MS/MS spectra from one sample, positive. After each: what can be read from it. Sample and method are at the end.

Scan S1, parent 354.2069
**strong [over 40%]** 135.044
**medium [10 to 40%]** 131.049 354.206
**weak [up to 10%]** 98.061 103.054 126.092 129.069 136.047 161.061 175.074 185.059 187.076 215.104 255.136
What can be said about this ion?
Ion formula C22H28NO3+; adduct and structure open. Likely class: Benzodioxoles. Observed at 584 s.

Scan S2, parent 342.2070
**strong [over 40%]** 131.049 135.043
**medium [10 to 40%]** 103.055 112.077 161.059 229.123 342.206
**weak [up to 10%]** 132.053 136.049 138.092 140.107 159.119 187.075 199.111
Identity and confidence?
C21H27NO3, [M+H]+: Pipernonaline or an isomer (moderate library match). O=C(C=CCCCCC=Cc1ccc2c(c1)OCO2)N1CCCCC1. Compound class: Organoheterocyclic compounds / Benzodioxoles. Observed at 586 s.

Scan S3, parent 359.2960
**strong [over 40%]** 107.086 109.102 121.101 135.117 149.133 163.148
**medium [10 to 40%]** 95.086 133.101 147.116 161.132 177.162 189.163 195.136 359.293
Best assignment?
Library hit: Lithocholic acid; C24H40O3; [M+H-H2O]+; CC(CCC(=O)O)C1CCC2C3CCC4CC(O)CCC4(C)C3CCC12C. Compound class: Steroids and steroid derivatives. Observed at 589 s.

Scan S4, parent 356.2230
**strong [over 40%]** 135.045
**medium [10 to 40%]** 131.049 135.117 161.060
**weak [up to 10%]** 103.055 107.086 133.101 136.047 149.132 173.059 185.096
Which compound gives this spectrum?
Ion formula C22H30NO3+; adduct and structure open. Likely class: Benzodioxoles. Observed at 600 s.

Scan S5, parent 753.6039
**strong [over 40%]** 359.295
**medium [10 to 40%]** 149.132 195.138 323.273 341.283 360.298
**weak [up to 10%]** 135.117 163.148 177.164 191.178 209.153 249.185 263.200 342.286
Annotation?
Ion formula C48H81O6+; adduct and structure open. Likely class: Steroids and steroid derivatives. Observed at 600 s.

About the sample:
The study covers: Homo sapiens, Rattus norvegicus
MS platform: maXis
Preparation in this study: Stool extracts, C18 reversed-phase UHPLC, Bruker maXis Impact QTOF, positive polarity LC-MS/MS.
Material: stool
Method: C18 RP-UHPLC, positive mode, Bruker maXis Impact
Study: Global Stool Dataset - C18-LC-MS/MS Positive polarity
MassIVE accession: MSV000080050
